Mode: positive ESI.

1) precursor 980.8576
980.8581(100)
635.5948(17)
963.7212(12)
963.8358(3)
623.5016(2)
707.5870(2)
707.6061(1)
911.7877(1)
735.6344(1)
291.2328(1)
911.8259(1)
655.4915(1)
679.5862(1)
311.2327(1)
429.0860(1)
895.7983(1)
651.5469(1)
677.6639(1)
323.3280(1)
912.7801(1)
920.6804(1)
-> Ion formula C61H115NNaO6+; adduct and structure open. This ion alone may not settle the call. Confidence 0.96. RT 11.0 min.
Assigned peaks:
  291.2328: C19H31O2+
  623.5016: C39H68NaO4+
  635.5948: C39H80NaO4+
  655.4915: C39H68NaO6+
  963.8358: C61H112NaO6+
  980.8581: C61H115NNaO6+ (precursor)

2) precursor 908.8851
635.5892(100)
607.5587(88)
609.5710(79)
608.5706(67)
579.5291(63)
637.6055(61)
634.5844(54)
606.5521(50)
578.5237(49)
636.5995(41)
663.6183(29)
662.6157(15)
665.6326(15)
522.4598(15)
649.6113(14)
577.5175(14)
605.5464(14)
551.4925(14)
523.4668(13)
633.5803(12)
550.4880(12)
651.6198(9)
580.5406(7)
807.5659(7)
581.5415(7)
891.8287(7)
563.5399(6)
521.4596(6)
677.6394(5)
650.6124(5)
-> Unknown. RT 11.0 min.

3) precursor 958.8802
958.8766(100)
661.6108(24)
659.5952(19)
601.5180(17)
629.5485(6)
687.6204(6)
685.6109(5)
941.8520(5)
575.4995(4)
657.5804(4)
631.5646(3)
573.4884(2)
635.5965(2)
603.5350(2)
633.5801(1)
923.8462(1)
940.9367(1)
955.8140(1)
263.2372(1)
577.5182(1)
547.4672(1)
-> Ion formula C61H116NO6+; adduct and structure open. Class: Glycerolipids. Confidence 1.00. RT 11.1 min.
Assigned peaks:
  573.4884: C37H65O4+
  601.5180: C39H69O4+
  603.5350: C39H71O4+
  629.5485: C41H73O4+
  631.5646: C41H75O4+
  633.5801: C41H77O4+
  635.5965: C41H79O4+
  657.5804: C43H77O4+
  659.5952: C43H79O4+
  661.6108: C43H81O4+
  685.6109: C45H81O4+
  687.6204: C44H81NO4+•
  923.8462: C61H111O5+
  941.8520: C61H113O6+
  958.8766: C61H116NO6+ (precursor)

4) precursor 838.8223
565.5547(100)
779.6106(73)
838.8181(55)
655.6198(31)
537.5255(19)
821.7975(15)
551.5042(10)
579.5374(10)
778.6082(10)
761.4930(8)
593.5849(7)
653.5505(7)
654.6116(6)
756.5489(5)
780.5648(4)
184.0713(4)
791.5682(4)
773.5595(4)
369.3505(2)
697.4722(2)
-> Best ion formula, uncertain: C53H108NO5+. RT 11.2 min.
Assigned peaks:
  537.5255: C35H69O3+
  565.5547: C37H73O3+
  593.5849: C39H77O3+
  821.7975: C53H105O5+
  838.8181: C53H108NO5+ (precursor)

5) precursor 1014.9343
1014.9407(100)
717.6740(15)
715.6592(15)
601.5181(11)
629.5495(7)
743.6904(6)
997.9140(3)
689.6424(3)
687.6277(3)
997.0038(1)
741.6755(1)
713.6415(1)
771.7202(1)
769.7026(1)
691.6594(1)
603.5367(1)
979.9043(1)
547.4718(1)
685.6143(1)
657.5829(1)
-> Best ion formula, uncertain: C65H124NO6+. RT 11.6 min.
Assigned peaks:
  601.5181: C39H69O4+
  603.5367: C39H71O4+
  629.5495: C41H73O4+
  687.6277: C45H83O4+
  689.6424: C45H85O4+
  691.6594: C45H87O4+
  715.6592: C47H87O4+
  717.6740: C47H89O4+
  741.6755: C49H89O4+
  743.6904: C49H91O4+
  771.7202: C51H95O4+
  997.9140: C65H121O6+
  1014.9407: C65H124NO6+ (precursor)

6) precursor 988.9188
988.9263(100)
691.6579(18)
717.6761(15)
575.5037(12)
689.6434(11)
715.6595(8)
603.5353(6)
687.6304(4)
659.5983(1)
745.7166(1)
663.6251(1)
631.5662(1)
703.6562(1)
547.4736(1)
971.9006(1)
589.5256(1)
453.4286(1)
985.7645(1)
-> Best ion formula, uncertain: C63H122NO6+. RT 11.6 min.
Assigned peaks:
  547.4736: C35H63O4+
  575.5037: C37H67O4+
  603.5353: C39H71O4+
  631.5662: C41H75O4+
  659.5983: C43H79O4+
  687.6304: C45H83O4+
  689.6434: C45H85O4+
  691.6579: C45H87O4+
  715.6595: C47H87O4+
  717.6761: C47H89O4+
  988.9263: C63H122NO6+ (precursor)

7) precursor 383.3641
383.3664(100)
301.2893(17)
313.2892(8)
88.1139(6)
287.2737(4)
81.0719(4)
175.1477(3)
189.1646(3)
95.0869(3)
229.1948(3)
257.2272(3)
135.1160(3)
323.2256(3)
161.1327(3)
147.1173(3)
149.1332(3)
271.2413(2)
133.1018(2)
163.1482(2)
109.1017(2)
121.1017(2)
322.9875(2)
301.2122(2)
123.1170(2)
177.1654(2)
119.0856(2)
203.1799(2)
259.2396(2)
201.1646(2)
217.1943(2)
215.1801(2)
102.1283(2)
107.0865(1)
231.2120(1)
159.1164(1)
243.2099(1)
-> Ion formula C28H47+; adduct and structure open. Confidence 0.95. RT 11.9 min.
Assigned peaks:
  107.0865: C8H11+
  109.1017: C8H13+
  119.0856: C9H11+
  121.1017: C9H13+
  123.1170: C9H15+
  133.1018: C10H13+
  147.1173: C11H15+
  149.1332: C11H17+
  159.1164: C12H15+
  161.1327: C12H17+
  163.1482: C12H19+
  175.1477: C13H19+
  189.1646: C14H21+
  201.1646: C15H21+
  203.1799: C15H23+
  215.1801: C16H23+
  229.1948: C17H25+
  231.2120: C17H27+
  243.2099: C18H27+
  257.2272: C19H29+
  271.2413: C20H31+
  287.2737: C21H35+
  301.2893: C22H37+
  313.2892: C23H37+
  383.3664: C28H47+ (precursor)

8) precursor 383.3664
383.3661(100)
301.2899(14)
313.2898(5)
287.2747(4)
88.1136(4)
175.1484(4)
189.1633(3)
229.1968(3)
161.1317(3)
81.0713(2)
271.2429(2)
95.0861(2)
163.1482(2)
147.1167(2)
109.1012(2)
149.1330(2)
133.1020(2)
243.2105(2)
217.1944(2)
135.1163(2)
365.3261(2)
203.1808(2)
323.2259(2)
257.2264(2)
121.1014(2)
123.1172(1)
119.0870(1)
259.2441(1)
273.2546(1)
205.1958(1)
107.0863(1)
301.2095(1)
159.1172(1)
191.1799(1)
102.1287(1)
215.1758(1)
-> Ion formula C28H47+; adduct and structure open. Confidence 0.95. RT 12.8 min.
Assigned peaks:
  95.0861: C7H11+
  107.0863: C8H11+
  109.1012: C8H13+
  121.1014: C9H13+
  123.1172: C9H15+
  133.1020: C10H13+
  135.1163: C10H15+
  147.1167: C11H15+
  149.1330: C11H17+
  159.1172: C12H15+
  163.1482: C12H19+
  175.1484: C13H19+
  189.1633: C14H21+
  191.1799: C14H23+
  203.1808: C15H23+
  205.1958: C15H25+
  217.1944: C16H25+
  229.1968: C17H25+
  243.2105: C18H27+
  257.2264: C19H29+
  259.2441: C19H31+
  271.2429: C20H31+
  287.2747: C21H35+
  301.2899: C22H37+
  313.2898: C23H37+
  383.3661: C28H47+ (precursor)

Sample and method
Organism: Mus musculus
Sample: health: diabetic; enos background: +/+; material: kidney; genotype: db/db
Title: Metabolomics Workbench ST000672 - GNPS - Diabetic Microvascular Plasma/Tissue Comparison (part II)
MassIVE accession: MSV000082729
